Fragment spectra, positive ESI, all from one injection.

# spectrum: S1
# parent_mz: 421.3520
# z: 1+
57.0703=0.22 [C4H9+]
71.0858=0.20 [C5H11+]
85.1014=0.10 [C6H13+]
89.0597=1.00
133.0858=0.54
151.0965=0.05 [C6H15O4+]
177.1122=0.06
195.1224=0.02
239.1491=0.22 [C10H23O6+]
END
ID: C23H49O6+; most likely C23H48O6 as [M+H]+. No structure assigned. Class: Organooxygen compounds. RT 7.5 min.
Ranked candidates for C23H48O6 [M+H]+: 2-[2-[2-[2-(2-tridecoxyethoxy)ethoxy]ethoxy]ethoxy]ethanol, CCCCCCCCCCCCCOCCOCCOCCOCCOCCO (30%); not listed (70%)

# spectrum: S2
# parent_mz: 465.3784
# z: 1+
57.0706=0.14 [C4H9+]
61.9706=0.05
69.9180=0.06
71.0860=0.25 [C5H11+]
85.1014=0.09 [C6H13+]
89.0597=1.00
133.0857=0.53
177.1132=0.08
224.9769=0.08
END
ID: The ion is C25H53O7+. RT 7.5 min.

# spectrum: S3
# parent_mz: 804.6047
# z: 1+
57.0706=0.27 [C4H9+]
71.0860=0.11 [C5H11+]
73.0651=0.10 [C4H9O+]
85.1014=0.08 [C6H13+]
87.0446=0.06 [C4H7O2+]
89.0597=1.00 [C4H9O2+]
133.0863=0.40 [C6H13O3+]
224.2576=0.06
399.9548=0.06
653.9586=0.07
END
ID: C40H86NO14+; most likely C40H82O14 as [M+NH4]+. No structure assigned. RT 7.7 min.
Ranked candidates for C40H82O14 [M+NH4]+: CCCCCCCCCCCCCCOCCOCCOCCOCCOCCOCCOCCOCCOCCOCCOCCOCCOCCO (51%); not listed (49%)

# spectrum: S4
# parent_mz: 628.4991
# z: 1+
57.0704=0.26 [C4H9+]
71.0857=0.21 [C5H11+]
73.0652=0.04 [C4H9O+]
85.1012=0.20 [C6H13+]
87.0442=0.05 [C4H7O2+]
89.0598=1.00 [C4H9O2+]
117.0912=0.05 [C6H13O2+]
133.0859=0.42 [C6H13O3+]
177.1120=0.14 [C8H17O4+]
447.3454=0.04
END
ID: C32H70NO10+; most likely C32H66O10 as [M+NH4]+. No structure assigned. RT 7.8 min.
Ranked candidates for C32H66O10 [M+NH4]+: CCCCCCCCCCCCCCOCCOCCOCCOCCOCCOCCOCCOCCOCCO (50%); not listed (50%)

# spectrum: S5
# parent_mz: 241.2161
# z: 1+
69.0702=0.77 [C5H9+]
81.0700=0.39 [C6H9+]
83.0856=0.41 [C6H11+]
95.0856=0.50 [C7H11+]
97.1013=0.39 [C7H13+]
109.1011=0.34 [C8H13+]
121.1011=0.53 [C9H13+]
135.1167=0.69
191.1791=1.00 [C14H23+]
209.1899=0.60 [C14H25O+]
END
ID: C15H29O2+; most likely C15H28O2 as [M+H]+. No structure assigned. RT 7.9 min.

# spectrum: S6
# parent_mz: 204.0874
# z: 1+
55.0547=1.00 [C4H7+]
57.0703=0.18 [C4H9+]
72.0810=0.21 [C4H10N+]
86.0965=0.16 [C5H12N+]
88.0216=0.12 [C3H6NS+]
89.0420=0.53 [C4H9S+]
118.0684=0.09 [C5H12NS+]
128.1433=0.26 [C8H18N+]
130.0684=0.15 [C6H12NS+]
204.0875=0.52 [precursor]
END
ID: The ion is C9H18NS2+. RT 8.0 min.

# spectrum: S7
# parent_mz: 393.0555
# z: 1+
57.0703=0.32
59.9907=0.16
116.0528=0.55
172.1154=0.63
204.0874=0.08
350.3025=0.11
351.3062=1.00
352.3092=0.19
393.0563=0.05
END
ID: No annotation. RT 8.0 min.

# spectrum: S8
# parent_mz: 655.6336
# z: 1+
62.0605=0.97 [C2H8NO+]
71.0860=0.03
273.1237=0.02
287.2248=0.02
310.3110=0.03
311.2940=0.15 [C20H39O2+]
328.3208=1.00 [C20H42NO2+]
329.3246=0.07
END
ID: The ion is C40H83N2O4+. RT 8.0 min.

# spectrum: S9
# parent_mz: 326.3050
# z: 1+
57.0703=0.09 [C4H9+]
70.0654=0.03
71.0858=0.07 [C5H11+]
85.1011=0.03
88.0757=1.00 [C4H10NO+]
95.0855=0.03
116.9717=0.03
233.9005=0.06
261.8950=0.11
326.3052=0.51 [precursor]
END
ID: The ion is C20H40NO2+. RT 8.3 min.

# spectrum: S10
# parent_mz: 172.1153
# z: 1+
57.0703=1.00 [C4H9+]
59.9907=0.31 [CH2NS+]
72.0446=0.10
83.0856=0.03
89.0710=0.12
116.0528=0.23 [C5H10NS+]
116.9720=0.10
139.9877=0.03
148.9770=0.04
172.1124=0.04
END
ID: C9H18NS+; most likely C9H17NS as [M+H]+. No structure assigned. RT 8.5 min.
Ranked candidates for C9H17NS [M+H]+: 1-isothiocyanato-2,4,4-trimethylpentane, CC(CN=C=S)CC(C)(C)C (12%); 1-isothiocyanatooctane, CCCCCCCCN=C=S (11%); CC(C)CCCCCN=C=S (in silico) (9%); 1-isothiocyanato-2-methylheptane, CCCCCC(C)CN=C=S (3%); not listed (65%)

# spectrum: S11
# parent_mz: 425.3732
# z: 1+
62.0604=0.29 [C2H8NO+]
282.2787=1.00 [C18H36NO+]
283.2853=0.07
300.2890=0.22 [C18H38NO2+]
END
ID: C25H49N2O3+; most likely C25H48N2O3 as [M+H]+. No structure assigned. RT 8.5 min.

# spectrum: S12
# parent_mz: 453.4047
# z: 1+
57.0704=0.02
62.0605=0.38 [C2H8NO+]
310.3098=1.00 [C20H40NO+]
311.3162=0.11
328.3207=0.24 [C20H42NO2+]
329.3239=0.02
END
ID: Best formula C27H52N2O3 as [M+H]+; not identified further. RT 9.1 min.

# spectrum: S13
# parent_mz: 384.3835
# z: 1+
57.0704=0.03
62.0605=1.00 [C2H8NO+]
71.0857=0.03
80.9480=0.17
81.0705=0.03
366.3753=0.03
367.3579=0.11 [C24H47O2+]
384.3824=0.13 [precursor]
END
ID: Lipid: NAE 22:0 (C24H49NO2, [M+H]+). RT 9.3 min.

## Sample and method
Acquired on: Q Exactive
Run type: blank
Title: ONR Primary - Rat - fecal
